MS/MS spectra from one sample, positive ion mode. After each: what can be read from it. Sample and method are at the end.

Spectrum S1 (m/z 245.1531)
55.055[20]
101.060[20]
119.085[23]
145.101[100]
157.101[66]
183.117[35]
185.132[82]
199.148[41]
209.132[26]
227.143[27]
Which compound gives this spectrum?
The ion is C16H21O2+. tR 4.6 min.
Assigned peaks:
  227.143 = C16H19O+ (loss of H2O)
  209.132 = C16H17+ (loss of 2 H2O)
  199.148 = C15H19+ (loss of CH2O2)
  185.132 = C14H17+ (loss of C2H4O2)
  183.117 = C14H15+ (loss of C2H6O2)
  157.101 = C12H13+ (loss of C4H8O2)
  145.101 = C11H13+
  119.085 = C9H11+
  101.060 = C5H9O2+
  55.055 = C4H7+

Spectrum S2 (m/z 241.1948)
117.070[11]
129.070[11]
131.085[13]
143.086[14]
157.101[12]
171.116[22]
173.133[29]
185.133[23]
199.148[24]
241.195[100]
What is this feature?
The ion is C18H25+. tR 4.4 min.
Assigned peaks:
  241.195 = C18H25+ precursor
  199.148 = C15H19+ (loss of C3H6)
  185.133 = C14H17+ (loss of C4H8)
  173.133 = C13H17+ (loss of C5H8)
  171.116 = C13H15+ (loss of C5H10)
  157.101 = C12H13+ (loss of C6H12)
  143.086 = C11H11+ (loss of C7H14)
  131.085 = C10H11+
  129.070 = C10H9+
  117.070 = C9H9+

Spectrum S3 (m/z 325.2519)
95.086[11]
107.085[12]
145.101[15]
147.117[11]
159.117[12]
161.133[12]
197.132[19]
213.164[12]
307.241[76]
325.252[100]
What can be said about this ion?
The ion is C23H33O+. tR 4.6 min.
Assigned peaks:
  325.252 = C23H33O+ precursor
  307.241 = C23H31+ (loss of H2O)
  213.164 = C16H21+
  197.132 = C15H17+
  161.133 = C12H17+
  159.117 = C12H15+
  147.117 = C11H15+
  145.101 = C11H13+
  107.085 = C8H11+
  95.086 = C7H11+

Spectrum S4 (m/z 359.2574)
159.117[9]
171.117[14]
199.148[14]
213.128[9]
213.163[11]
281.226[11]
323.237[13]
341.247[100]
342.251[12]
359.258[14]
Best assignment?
The ion is C23H35O3+. Class: Steroids and steroid derivatives. tR 4.6 min.
Assigned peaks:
  359.258 = C23H35O3+ precursor
  341.247 = C23H33O2+ (loss of H2O)
  323.237 = C23H31O+ (loss of 2 H2O)
  281.226 = C21H29+ (loss of C2H6O3)
  213.163 = C16H21+
  213.128 = C15H17O+
  199.148 = C15H19+
  171.117 = C13H15+
  159.117 = C12H15+

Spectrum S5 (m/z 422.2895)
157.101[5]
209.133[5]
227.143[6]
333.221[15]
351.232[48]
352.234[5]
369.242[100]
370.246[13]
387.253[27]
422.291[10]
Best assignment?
C24H40NO5+; most likely C24H36O5 as [M+NH4]+. No structure assigned. Class: Steroids and steroid derivatives. tR 4.6 min.
Assigned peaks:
  422.291 = C24H40NO5+ precursor
  387.253 = C24H35O4+ (loss of H2O + NH3)
  369.242 = C24H33O3+ (loss of 2 H2O + NH3)
  351.232 = C24H31O2+ (loss of H9NO3)
  333.221 = C24H29O+ (loss of H11NO4)
  227.143 = C16H19O+
  209.133 = C16H17+
  157.101 = C12H13+
Structure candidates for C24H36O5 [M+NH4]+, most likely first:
  12alpha-hydroxy-3,7-diketocholanic acid, CC(CCC(=O)O)C1CCC2C3C(=O)CC4CC(=O)CCC4(C)C3CC(O)C12C: 0.21
  6,7-diketolithocholic acid, CC(CCC(=O)O)C1CCC2C3C(=O)C(=O)C4CC(O)CCC4(C)C3CCC12C: 0.05
  CC(CCC(=O)O)C1CCC2C3CC(=O)C4=CC(O)CCC4(C)C3CC(O)C12C: 0.03
  other: 0.71

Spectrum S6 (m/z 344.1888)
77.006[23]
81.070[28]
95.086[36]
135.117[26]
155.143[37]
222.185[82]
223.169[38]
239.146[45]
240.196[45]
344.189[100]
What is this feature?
C17H30NO4S+; most likely C17H29NO4S as [M+H]+. No structure assigned. Class: Carboxylic acids and derivatives. tR 4.8 min.
Assigned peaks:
  344.189 = C17H30NO4S+ precursor
  240.196 = C14H26NO2+
  239.146 = C14H23OS+
  223.169 = C14H23O2+
  222.185 = C14H24NO+
  155.143 = C10H19O+
  135.117 = C10H15+
  95.086 = C7H11+
  81.070 = C6H9+
  77.006 = C2H5OS+

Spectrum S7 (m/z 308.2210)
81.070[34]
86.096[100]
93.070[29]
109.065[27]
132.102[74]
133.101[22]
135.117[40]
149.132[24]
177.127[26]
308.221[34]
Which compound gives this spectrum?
The ion is C18H30NO3+. Class: Carboxylic acids and derivatives. tR 4.5 min.
Assigned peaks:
  308.221 = C18H30NO3+ precursor
  177.127 = C12H17O+
  149.132 = C11H17+
  135.117 = C10H15+
  133.101 = C10H13+
  132.102 = C6H14NO2+
  109.065 = C7H9O+
  93.070 = C7H9+
  86.096 = C5H12N+
  81.070 = C6H9+

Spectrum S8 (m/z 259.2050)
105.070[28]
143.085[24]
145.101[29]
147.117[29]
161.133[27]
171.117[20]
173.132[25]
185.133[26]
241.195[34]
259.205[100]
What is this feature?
The ion is C18H27O+. Class: Fatty Acyls. tR 4.4 min.
Assigned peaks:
  259.205 = C18H27O+ precursor
  241.195 = C18H25+ (loss of H2O)
  185.133 = C14H17+ (loss of C4H10O)
  173.132 = C13H17+ (loss of C5H10O)
  171.117 = C13H15+ (loss of C5H12O)
  161.133 = C12H17+ (loss of C6H10O)
  147.117 = C11H15+
  145.101 = C11H13+
  143.085 = C11H11+
  105.070 = C8H9+

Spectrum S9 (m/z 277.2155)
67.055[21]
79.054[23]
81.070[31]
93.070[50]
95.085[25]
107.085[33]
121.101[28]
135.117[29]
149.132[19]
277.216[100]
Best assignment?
The ion is C18H29O2+. tR 4.5 min.
Assigned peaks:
  277.216 = C18H29O2+ precursor
  149.132 = C11H17+
  135.117 = C10H15+
  121.101 = C9H13+
  107.085 = C8H11+
  95.085 = C7H11+
  93.070 = C7H9+
  81.070 = C6H9+
  79.054 = C6H7+
  67.055 = C5H7+

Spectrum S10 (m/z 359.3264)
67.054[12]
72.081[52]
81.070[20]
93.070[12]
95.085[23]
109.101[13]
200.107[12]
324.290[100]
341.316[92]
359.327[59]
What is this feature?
C20H43N2O3+; most likely C20H42N2O3 as [M+H]+. No structure assigned. tR 4.7 min.
Assigned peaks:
  359.327 = C20H43N2O3+ precursor
  341.316 = C20H41N2O2+ (loss of H2O)
  324.290 = C20H38NO2+ (loss of H2O + NH3)
  109.101 = C8H13+
  95.085 = C7H11+
  93.070 = C7H9+
  81.070 = C6H9+
  72.081 = C4H10N+
  67.054 = C5H7+
Structure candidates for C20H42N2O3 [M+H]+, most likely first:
  NCCCCNC(=O)CCCCCCCCC(O)CCCCCCO (in silico): 0.07
  NCCCCNC(=O)CCCCCCCC(O)CCCCCCCO (in silico): 0.04
  other: 0.89

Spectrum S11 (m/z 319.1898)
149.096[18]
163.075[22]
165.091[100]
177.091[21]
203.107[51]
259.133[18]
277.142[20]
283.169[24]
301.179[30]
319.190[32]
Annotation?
The ion is C19H27O4+. tR 4.8 min.
Assigned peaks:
  319.190 = C19H27O4+ precursor
  301.179 = C19H25O3+ (loss of H2O)
  283.169 = C19H23O2+ (loss of 2 H2O)
  277.142 = C16H21O4+ (loss of C3H6)
  259.133 = C16H19O3+ (loss of C3H8O)
  203.107 = C13H15O2+
  177.091 = C11H13O2+
  165.091 = C10H13O2+
  163.075 = C10H11O2+
  149.096 = C10H13O+

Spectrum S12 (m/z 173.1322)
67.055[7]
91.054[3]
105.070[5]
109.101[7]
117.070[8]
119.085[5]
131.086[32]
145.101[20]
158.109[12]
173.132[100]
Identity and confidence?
The ion is C13H17+. tR 4.7 min.
Assigned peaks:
  173.132 = C13H17+ precursor
  158.109 = C12H14+•
  145.101 = C11H13+ (loss of C2H4)
  131.086 = C10H11+ (loss of C3H6)
  119.085 = C9H11+ (loss of C4H6)
  117.070 = C9H9+ (loss of C4H8)
  109.101 = C8H13+ (loss of C5H4)
  105.070 = C8H9+ (loss of C5H8)
  91.054 = C7H7+ (loss of C6H10)
  67.055 = C5H7+

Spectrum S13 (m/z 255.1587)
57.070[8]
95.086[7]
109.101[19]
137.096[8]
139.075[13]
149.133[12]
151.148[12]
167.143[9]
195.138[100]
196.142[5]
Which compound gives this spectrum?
C14H23O4+; most likely C14H22O4 as [M+H]+. No structure assigned. tR 4.8 min.
Assigned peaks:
  195.138 = C12H19O2+ (loss of C2H4O2)
  167.143 = C11H19O+ (loss of C3H4O3)
  151.148 = C11H19+
  149.133 = C11H17+
  139.075 = C8H11O2+
  137.096 = C9H13O+
  109.101 = C8H13+
  95.086 = C7H11+
  57.070 = C4H9+

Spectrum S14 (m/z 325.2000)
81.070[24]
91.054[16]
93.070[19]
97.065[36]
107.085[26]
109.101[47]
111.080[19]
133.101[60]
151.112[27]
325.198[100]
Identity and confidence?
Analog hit: FA 18:2;O3 | [M+H-2H2O]+ | delta +31.9898 | +O2. That gives C18H29O5+. The formula is firmer than the structure. tR 4.4 min.
Assigned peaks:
  325.198 = C18H29O5+ precursor
  151.112 = C10H15O+
  133.101 = C10H13+
  109.101 = C8H13+
  107.085 = C8H11+
  97.065 = C6H9O+
  93.070 = C7H9+
  91.054 = C7H7+
  81.070 = C6H9+

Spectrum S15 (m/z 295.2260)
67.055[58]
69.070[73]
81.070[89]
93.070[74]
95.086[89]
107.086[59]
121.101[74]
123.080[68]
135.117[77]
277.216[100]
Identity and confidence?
The ion is C18H31O3+. tR 4.6 min.
Assigned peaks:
  277.216 = C18H29O2+ (loss of H2O)
  135.117 = C10H15+
  123.080 = C8H11O+
  121.101 = C9H13+
  107.086 = C8H11+
  95.086 = C7H11+
  93.070 = C7H9+
  81.070 = C6H9+
  69.070 = C5H9+
  67.055 = C5H7+

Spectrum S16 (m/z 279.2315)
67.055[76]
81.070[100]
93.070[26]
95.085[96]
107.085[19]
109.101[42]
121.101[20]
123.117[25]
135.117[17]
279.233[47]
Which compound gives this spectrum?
Lipid FA 18:3 (C18H30O2, [M+H]+), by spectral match. The chain is known only by its carbons and double bonds. (fatty acid). tR 4.5 min.
Assigned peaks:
  279.233 = C18H31O2+ precursor
  135.117 = C10H15+
  123.117 = C9H15+
  121.101 = C9H13+
  109.101 = C8H13+
  107.085 = C8H11+
  95.085 = C7H11+
  93.070 = C7H9+
  81.070 = C6H9+
  67.055 = C5H7+

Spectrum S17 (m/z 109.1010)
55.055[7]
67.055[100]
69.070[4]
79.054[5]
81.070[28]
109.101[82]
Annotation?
The ion is C8H13+. May be an in-source fragment. tR 4.4 min.
Assigned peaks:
  109.101 = C8H13+ precursor
  81.070 = C6H9+ (loss of C2H4)
  79.054 = C6H7+ (loss of C2H6)
  69.070 = C5H9+ (loss of C3H4)
  67.055 = C5H7+ (loss of C3H6)
  55.055 = C4H7+ (loss of C4H6)

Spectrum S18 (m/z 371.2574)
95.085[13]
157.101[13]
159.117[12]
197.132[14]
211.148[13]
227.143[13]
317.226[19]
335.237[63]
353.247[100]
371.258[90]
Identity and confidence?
The ion is C24H35O3+. Class: Steroids and steroid derivatives. tR 4.6 min.
Assigned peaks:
  371.258 = C24H35O3+ precursor
  353.247 = C24H33O2+ (loss of H2O)
  335.237 = C24H31O+ (loss of 2 H2O)
  317.226 = C24H29+ (loss of 3 H2O)
  227.143 = C16H19O+
  211.148 = C16H19+
  197.132 = C15H17+
  159.117 = C12H15+
  157.101 = C12H13+
  95.085 = C7H11+

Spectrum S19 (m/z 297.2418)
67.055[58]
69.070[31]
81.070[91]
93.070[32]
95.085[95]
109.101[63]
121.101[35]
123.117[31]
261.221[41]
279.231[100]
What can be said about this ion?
The ion is C18H33O3+. tR 4.4 min.
Assigned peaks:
  279.231 = C18H31O2+ (loss of H2O)
  261.221 = C18H29O+ (loss of 2 H2O)
  123.117 = C9H15+
  121.101 = C9H13+
  109.101 = C8H13+
  95.085 = C7H11+
  93.070 = C7H9+
  81.070 = C6H9+
  69.070 = C5H9+
  67.055 = C5H7+

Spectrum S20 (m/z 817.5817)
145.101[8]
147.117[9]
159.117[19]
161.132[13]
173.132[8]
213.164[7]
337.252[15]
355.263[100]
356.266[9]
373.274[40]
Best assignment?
The ion is C48H81O10+. Class: Steroids and steroid derivatives. tR 4.5 min.
Assigned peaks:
  373.274 = C24H37O3+
  355.263 = C24H35O2+
  337.252 = C24H33O+
  213.164 = C16H21+
  173.132 = C13H17+
  161.132 = C12H17+
  159.117 = C12H15+
  147.117 = C11H15+
  145.101 = C11H13+
Structure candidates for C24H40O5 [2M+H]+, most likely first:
  Muricholic acid, CC(CCC(=O)O)C1CCC2C3C(O)C(O)C4CC(O)CCC4(C)C3CCC12C: 0.30
  other: 0.70

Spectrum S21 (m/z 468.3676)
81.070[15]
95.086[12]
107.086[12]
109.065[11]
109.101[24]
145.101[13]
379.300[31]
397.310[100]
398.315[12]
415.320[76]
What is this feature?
C27H50NO5+; most likely C27H46O5 as [M+NH4]+. No structure assigned. Class: Steroids and steroid derivatives. tR 4.4 min.
Assigned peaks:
  415.320 = C27H43O3+ (loss of 2 H2O + NH3)
  397.310 = C27H41O2+ (loss of H9NO3)
  379.300 = C27H39O+ (loss of H11NO4)
  145.101 = C11H13+
  109.101 = C8H13+
  109.065 = C7H9O+
  107.086 = C8H11+
  95.086 = C7H11+
  81.070 = C6H9+

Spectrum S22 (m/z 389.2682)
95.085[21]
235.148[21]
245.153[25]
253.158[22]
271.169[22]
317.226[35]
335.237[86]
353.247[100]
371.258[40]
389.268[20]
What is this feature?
The ion is C24H37O4+. Class: Steroids and steroid derivatives. tR 4.6 min.
Assigned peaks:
  389.268 = C24H37O4+ precursor
  371.258 = C24H35O3+ (loss of H2O)
  353.247 = C24H33O2+ (loss of 2 H2O)
  335.237 = C24H31O+ (loss of 3 H2O)
  317.226 = C24H29+ (loss of H8O4)
  271.169 = C18H23O2+
  245.153 = C16H21O2+
  95.085 = C7H11+

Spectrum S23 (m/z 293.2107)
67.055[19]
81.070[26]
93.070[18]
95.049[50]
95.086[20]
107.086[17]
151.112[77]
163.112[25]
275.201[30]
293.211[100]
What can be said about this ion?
The ion is C18H29O3+. tR 4.7 min.
Assigned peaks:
  293.211 = C18H29O3+ precursor
  275.201 = C18H27O2+ (loss of H2O)
  163.112 = C11H15O+
  151.112 = C10H15O+
  107.086 = C8H11+
  95.086 = C7H11+
  95.049 = C6H7O+
  93.070 = C7H9+
  81.070 = C6H9+
  67.055 = C5H7+

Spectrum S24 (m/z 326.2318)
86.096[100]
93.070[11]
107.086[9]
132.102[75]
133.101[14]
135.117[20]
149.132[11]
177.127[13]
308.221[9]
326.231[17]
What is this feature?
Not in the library, but it fragments like JA-L-Ile (CCC=CCC1C(=O)CCC1CC(=O)NC(C(=O)O)C(C)CC) offset by +2.0157 = +H2. Ion C18H32NO4+, neutral C18H31NO4. Treat the relationship as a lead only. tR 4.5 min.
Assigned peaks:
  326.231 = C18H32NO4+ precursor
  308.221 = C18H30NO3+ (loss of H2O)
  177.127 = C12H17O+
  149.132 = C11H17+
  135.117 = C10H15+
  133.101 = C10H13+
  132.102 = C6H14NO2+
  107.086 = C8H11+
  93.070 = C7H9+
  86.096 = C5H12N+

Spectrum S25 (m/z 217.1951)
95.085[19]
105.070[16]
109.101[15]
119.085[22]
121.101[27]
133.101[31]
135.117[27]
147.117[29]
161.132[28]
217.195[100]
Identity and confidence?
The ion is C16H25+. tR 4.5 min.
Assigned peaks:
  217.195 = C16H25+ precursor
  161.132 = C12H17+ (loss of C4H8)
  147.117 = C11H15+ (loss of C5H10)
  135.117 = C10H15+ (loss of C6H10)
  133.101 = C10H13+ (loss of C6H12)
  121.101 = C9H13+ (loss of C7H12)
  119.085 = C9H11+ (loss of C7H14)
  109.101 = C8H13+
  105.070 = C8H9+
  95.085 = C7H11+

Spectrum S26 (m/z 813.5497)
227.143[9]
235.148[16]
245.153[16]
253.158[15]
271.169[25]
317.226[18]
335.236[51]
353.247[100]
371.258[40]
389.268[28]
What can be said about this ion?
The ion is C48H77O10+. Class: Steroids and steroid derivatives. tR 4.6 min.
Assigned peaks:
  389.268 = C24H37O4+
  371.258 = C24H35O3+
  353.247 = C24H33O2+
  335.236 = C24H31O+
  317.226 = C24H29+
  271.169 = C18H23O2+
  253.158 = C18H21O+
  245.153 = C16H21O2+
  235.148 = C18H19+
  227.143 = C16H19O+
Structure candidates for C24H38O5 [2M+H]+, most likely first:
  3-alpha-7-beta-12-keto, CC(CCC(=O)O)C1CCC2C3C(O)CC4CC(O)CCC4(C)C3CC(=O)C12C: 0.30
  other: 0.70

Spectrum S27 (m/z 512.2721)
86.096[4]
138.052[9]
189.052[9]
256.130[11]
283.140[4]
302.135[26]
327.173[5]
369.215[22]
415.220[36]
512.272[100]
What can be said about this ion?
C26H39N3NaO6+; most likely C26H39N3O6 as [M+Na]+. No structure assigned. Class: Carboxylic acids and derivatives. tR 4.5 min.
Assigned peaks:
  512.272 = C26H39N3NaO6+ precursor
  415.220 = C21H32N2NaO5+ (loss of C5H7NO)
  369.215 = C20H30N2NaO3+
  327.173 = C24H23O+
  283.140 = C15H20N2NaO2+
  256.130 = C14H19NNaO2+
  189.052 = C9H10NaO3+
  138.052 = C5H9NNaO2+
  86.096 = C5H12N+

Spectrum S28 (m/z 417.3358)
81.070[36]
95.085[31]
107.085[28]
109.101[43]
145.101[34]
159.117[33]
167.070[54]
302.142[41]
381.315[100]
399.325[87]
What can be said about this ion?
The ion is C27H45O3+. Class: Steroids and steroid derivatives. tR 4.4 min.
Assigned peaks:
  399.325 = C27H43O2+ (loss of H2O)
  381.315 = C27H41O+ (loss of 2 H2O)
  167.070 = C9H11O3+
  159.117 = C12H15+
  145.101 = C11H13+
  109.101 = C8H13+
  107.085 = C8H11+
  95.085 = C7H11+
  81.070 = C6H9+

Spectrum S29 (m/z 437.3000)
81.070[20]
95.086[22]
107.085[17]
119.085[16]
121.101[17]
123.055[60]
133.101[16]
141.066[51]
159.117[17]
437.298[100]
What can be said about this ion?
Ion C24H41N2O5+; neutral C24H40N2O5, RDBE 6; structure open. tR 4.7 min.
Assigned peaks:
  437.298 = C24H41N2O5+ precursor
  159.117 = C12H15+
  141.066 = C6H9N2O2+
  133.101 = C10H13+
  123.055 = C6H7N2O+
  121.101 = C9H13+
  119.085 = C9H11+
  107.085 = C8H11+
  95.086 = C7H11+
  81.070 = C6H9+

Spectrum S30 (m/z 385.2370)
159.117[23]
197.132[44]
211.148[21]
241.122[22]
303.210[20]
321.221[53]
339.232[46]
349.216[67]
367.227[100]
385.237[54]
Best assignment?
The ion is C24H33O4+. Class: Steroids and steroid derivatives. tR 4.5 min.
Assigned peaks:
  385.237 = C24H33O4+ precursor
  367.227 = C24H31O3+ (loss of H2O)
  349.216 = C24H29O2+ (loss of 2 H2O)
  339.232 = C23H31O2+ (loss of CH2O2)
  321.221 = C23H29O+ (loss of CH2O2 + H2O)
  303.210 = C23H27+ (loss of CH6O4)
  241.122 = C16H17O2+
  211.148 = C16H19+
  197.132 = C15H17+
  159.117 = C12H15+

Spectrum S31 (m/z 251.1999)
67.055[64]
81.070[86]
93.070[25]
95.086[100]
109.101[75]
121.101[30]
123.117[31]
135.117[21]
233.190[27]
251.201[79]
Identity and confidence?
The ion is C16H27O2+. Class: Fatty Acyls. tR 4.7 min.
Assigned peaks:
  251.201 = C16H27O2+ precursor
  233.190 = C16H25O+ (loss of H2O)
  135.117 = C10H15+
  123.117 = C9H15+
  121.101 = C9H13+
  109.101 = C8H13+
  95.086 = C7H11+
  93.070 = C7H9+
  81.070 = C6H9+
  67.055 = C5H7+

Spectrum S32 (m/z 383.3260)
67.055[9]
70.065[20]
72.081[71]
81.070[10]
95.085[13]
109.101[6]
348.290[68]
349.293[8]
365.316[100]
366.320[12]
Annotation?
C22H43N2O3+; most likely C22H42N2O3 as [M+H]+. No structure assigned. tR 4.6 min.
Assigned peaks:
  365.316 = C22H41N2O2+ (loss of H2O)
  348.290 = C22H38NO2+ (loss of H2O + NH3)
  109.101 = C8H13+
  95.085 = C7H11+
  81.070 = C6H9+
  72.081 = C4H10N+
  70.065 = C4H8N+
  67.055 = C5H7+

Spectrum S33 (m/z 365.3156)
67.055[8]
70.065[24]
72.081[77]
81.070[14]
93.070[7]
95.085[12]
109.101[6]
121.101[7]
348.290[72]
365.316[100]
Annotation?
The ion is C22H41N2O2+. tR 4.6 min.
Assigned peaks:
  365.316 = C22H41N2O2+ precursor
  348.290 = C22H38NO2+ (loss of NH3)
  121.101 = C9H13+
  109.101 = C8H13+
  95.085 = C7H11+
  93.070 = C7H9+
  81.070 = C6H9+
  72.081 = C4H10N+
  70.065 = C4H8N+
  67.055 = C5H7+

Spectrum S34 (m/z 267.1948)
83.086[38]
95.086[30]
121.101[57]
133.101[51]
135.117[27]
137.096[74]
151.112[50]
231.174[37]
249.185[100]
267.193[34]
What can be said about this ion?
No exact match. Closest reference: FA 18:2;O3 ([M+H-2H2O]+ 293.2111), shifted by -26.0157 (-C2H2). Ion formula C16H27O3+. The scaffold is a hypothesis. tR 4.5 min.
Assigned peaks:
  267.193 = C16H27O3+ precursor
  249.185 = C16H25O2+ (loss of H2O)
  231.174 = C16H23O+ (loss of 2 H2O)
  151.112 = C10H15O+
  137.096 = C9H13O+
  135.117 = C10H15+
  133.101 = C10H13+
  121.101 = C9H13+
  95.086 = C7H11+
  83.086 = C6H11+

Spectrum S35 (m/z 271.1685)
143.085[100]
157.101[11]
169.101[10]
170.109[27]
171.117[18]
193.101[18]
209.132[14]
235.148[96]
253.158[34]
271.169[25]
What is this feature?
The ion is C18H23O2+. tR 4.6 min.
Assigned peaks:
  271.169 = C18H23O2+ precursor
  253.158 = C18H21O+ (loss of H2O)
  235.148 = C18H19+ (loss of 2 H2O)
  209.132 = C16H17+ (loss of C2H6O2)
  193.101 = C15H13+ (loss of C3H10O2)
  171.117 = C13H15+
  170.109 = C13H14+•
  169.101 = C13H13+
  157.101 = C12H13+
  143.085 = C11H11+

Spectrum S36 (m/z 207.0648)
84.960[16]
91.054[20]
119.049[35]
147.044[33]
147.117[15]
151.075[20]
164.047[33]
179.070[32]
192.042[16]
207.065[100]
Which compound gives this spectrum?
The ion is C11H11O4+. tR 4.4 min.
Assigned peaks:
  207.065 = C11H11O4+ precursor
  192.042 = C10H8O4+•
  179.070 = C10H11O3+ (loss of CO)
  164.047 = C9H8O3+•
  151.075 = C9H11O2+ (loss of C2O2)
  147.044 = C9H7O2+ (loss of C2H4O2)
  119.049 = C8H7O+ (loss of C3H4O3)
  91.054 = C7H7+

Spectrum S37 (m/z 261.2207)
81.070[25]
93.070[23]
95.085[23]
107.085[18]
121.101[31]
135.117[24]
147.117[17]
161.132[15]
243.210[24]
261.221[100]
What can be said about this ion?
The ion is C18H29O+. tR 4.4 min.
Assigned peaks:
  261.221 = C18H29O+ precursor
  243.210 = C18H27+ (loss of H2O)
  161.132 = C12H17+
  147.117 = C11H15+
  135.117 = C10H15+
  121.101 = C9H13+
  107.085 = C8H11+
  95.085 = C7H11+
  93.070 = C7H9+
  81.070 = C6H9+

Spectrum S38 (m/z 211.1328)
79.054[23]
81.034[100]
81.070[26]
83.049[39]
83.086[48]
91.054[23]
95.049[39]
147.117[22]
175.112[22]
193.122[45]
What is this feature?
The ion is C12H19O3+. tR 4.7 min.
Assigned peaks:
  193.122 = C12H17O2+ (loss of H2O)
  175.112 = C12H15O+ (loss of 2 H2O)
  147.117 = C11H15+ (loss of CH2O2 + H2O)
  95.049 = C6H7O+
  91.054 = C7H7+
  83.086 = C6H11+
  83.049 = C5H7O+
  81.070 = C6H9+
  81.034 = C5H5O+
  79.054 = C6H7+

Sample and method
Organism: Homo sapiens
Acquired on: Q Exactive
Preparation in this study: Fecal samples resuspended in 5 or 50 percent ACN or MeOH; Q Exactive LC-MS/MS.
Study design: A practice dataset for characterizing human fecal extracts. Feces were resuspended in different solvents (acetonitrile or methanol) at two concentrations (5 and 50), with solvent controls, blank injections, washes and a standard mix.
Sample: extract: 5% acetonitrile; material: feces
Dataset: Fecal characterization test dataset
Keywords: feces
